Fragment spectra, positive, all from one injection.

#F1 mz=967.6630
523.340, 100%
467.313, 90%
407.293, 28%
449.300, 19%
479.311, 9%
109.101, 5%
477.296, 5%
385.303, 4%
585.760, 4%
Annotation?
Not annotated. Observed at 8.5 min.

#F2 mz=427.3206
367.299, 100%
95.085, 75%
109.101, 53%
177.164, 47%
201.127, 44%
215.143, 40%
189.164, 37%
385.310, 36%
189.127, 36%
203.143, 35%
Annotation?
Composition C28H43O3+; not identified further. Observed at 8.4 min.
Assigned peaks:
  m/z 385.310 C26H41O2+
  m/z 367.299 C26H39O+
  m/z 215.143 C15H19O+
  m/z 203.143 C14H19O+
  m/z 201.127 C14H17O+
  m/z 189.164 C14H21+
  m/z 189.127 C13H17O+
  m/z 177.164 C13H21+
  m/z 109.101 C8H13+
  m/z 95.085 C7H11+

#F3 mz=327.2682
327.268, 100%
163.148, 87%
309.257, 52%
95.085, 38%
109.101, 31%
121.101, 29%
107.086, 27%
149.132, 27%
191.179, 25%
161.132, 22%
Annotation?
Composition C23H35O+; not identified further. Observed at 8.4 min.
Assigned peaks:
  m/z 327.268 precursor
  m/z 309.257 C23H33+
  m/z 191.179 C14H23+
  m/z 163.148 C12H19+
  m/z 161.132 C12H17+
  m/z 149.132 C11H17+
  m/z 109.101 C8H13+
  m/z 107.086 C8H11+
  m/z 95.085 C7H11+

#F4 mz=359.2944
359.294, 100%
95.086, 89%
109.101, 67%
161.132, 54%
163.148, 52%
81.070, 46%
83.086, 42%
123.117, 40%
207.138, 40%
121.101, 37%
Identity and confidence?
Composition C24H39O2+; not identified further. Observed at 8.4 min.
Assigned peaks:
  m/z 359.294 precursor
  m/z 207.138 C13H19O2+
  m/z 163.148 C12H19+
  m/z 161.132 C12H17+
  m/z 109.101 C8H13+
  m/z 95.086 C7H11+
  m/z 83.086 C6H11+
  m/z 81.070 C6H9+

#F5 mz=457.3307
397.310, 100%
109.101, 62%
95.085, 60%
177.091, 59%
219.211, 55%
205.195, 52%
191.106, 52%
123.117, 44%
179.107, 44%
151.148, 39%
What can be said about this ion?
Composition C29H45O4+; not identified further. Observed at 8.6 min.
Assigned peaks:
  m/z 397.310 C27H41O2+
  m/z 219.211 C16H27+
  m/z 205.195 C15H25+
  m/z 191.106 C12H15O2+
  m/z 179.107 C11H15O2+
  m/z 177.091 C11H13O2+
  m/z 151.148 C11H19+
  m/z 109.101 C8H13+
  m/z 95.085 C7H11+

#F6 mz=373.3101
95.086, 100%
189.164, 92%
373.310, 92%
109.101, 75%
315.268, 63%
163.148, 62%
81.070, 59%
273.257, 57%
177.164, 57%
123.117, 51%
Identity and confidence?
Composition C25H41O2+; not identified further. Observed at 8.4 min.
Assigned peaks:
  m/z 373.310 precursor
  m/z 315.268 C22H35O+
  m/z 273.257 C20H33+
  m/z 189.164 C14H21+
  m/z 177.164 C13H21+
  m/z 163.148 C12H19+
  m/z 109.101 C8H13+
  m/z 95.086 C7H11+
  m/z 81.070 C6H9+

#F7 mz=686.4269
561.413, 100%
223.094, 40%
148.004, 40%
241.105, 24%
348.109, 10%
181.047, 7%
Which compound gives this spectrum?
Not annotated. Observed at 8.4 min.

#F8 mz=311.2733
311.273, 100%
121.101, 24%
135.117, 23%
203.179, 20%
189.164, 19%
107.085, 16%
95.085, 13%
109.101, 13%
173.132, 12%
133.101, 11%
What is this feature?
Ion formula probably C23H35+. Observed at 8.5 min.
Assigned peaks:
  m/z 311.273 precursor
  m/z 203.179 C15H23+
  m/z 189.164 C14H21+
  m/z 173.132 C13H17+
  m/z 109.101 C8H13+
  m/z 107.085 C8H11+
  m/z 95.085 C7H11+

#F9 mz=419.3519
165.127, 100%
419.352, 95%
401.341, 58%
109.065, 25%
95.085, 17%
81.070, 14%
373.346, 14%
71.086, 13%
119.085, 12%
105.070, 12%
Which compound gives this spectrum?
Composition C27H47O3+; not identified further. Observed at 8.5 min.
Assigned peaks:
  m/z 419.352 precursor
  m/z 401.341 C27H45O2+
  m/z 373.346 C26H45O+
  m/z 165.127 C11H17O+
  m/z 119.085 C9H11+
  m/z 109.065 C7H9O+
  m/z 105.070 C8H9+
  m/z 95.085 C7H11+
  m/z 81.070 C6H9+
  m/z 71.086 C5H11+

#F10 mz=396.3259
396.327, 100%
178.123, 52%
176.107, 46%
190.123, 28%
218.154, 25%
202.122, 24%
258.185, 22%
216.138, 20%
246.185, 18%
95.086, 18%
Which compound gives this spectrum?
Ion formula probably C27H42NO+. Observed at 8.3 min.
Assigned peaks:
  m/z 396.327 precursor
  m/z 258.185 C17H24NO+
  m/z 246.185 C16H24NO+
  m/z 218.154 C14H20NO+
  m/z 216.138 C14H18NO+
  m/z 202.122 C13H16NO+
  m/z 190.123 C12H16NO+
  m/z 178.123 C11H16NO+
  m/z 176.107 C11H14NO+
  m/z 95.086 C7H11+
Chance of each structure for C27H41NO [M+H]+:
  CC(C)=CCCC(C)=CCCC(C)=CCCC1(C)CCc2cc(N)cc(C)c2O1 0.15
  C=CC(=CC(=CCCC1(C(=C)c2[nH]c(C)c(O)c2C)CC1)C(C)(C)C)C(C)(C)C 0.04
  not listed 0.81

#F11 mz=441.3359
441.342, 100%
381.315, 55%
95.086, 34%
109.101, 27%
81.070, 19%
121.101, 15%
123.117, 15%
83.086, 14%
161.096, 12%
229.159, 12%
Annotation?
No confident match or formula. Observed at 8.4 min.

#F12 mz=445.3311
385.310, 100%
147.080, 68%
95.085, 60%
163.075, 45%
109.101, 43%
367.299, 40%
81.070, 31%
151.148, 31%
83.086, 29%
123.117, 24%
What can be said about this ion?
Composition C28H45O4+; not identified further. Observed at 8.5 min.
Assigned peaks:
  m/z 385.310 C26H41O2+
  m/z 367.299 C26H39O+
  m/z 163.075 C10H11O2+
  m/z 151.148 C11H19+
  m/z 147.080 C10H11O+
  m/z 109.101 C8H13+
  m/z 95.085 C7H11+
  m/z 83.086 C6H11+
  m/z 81.070 C6H9+

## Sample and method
Source given for the study: environmental samples
MS platform: Q Exactive
Method: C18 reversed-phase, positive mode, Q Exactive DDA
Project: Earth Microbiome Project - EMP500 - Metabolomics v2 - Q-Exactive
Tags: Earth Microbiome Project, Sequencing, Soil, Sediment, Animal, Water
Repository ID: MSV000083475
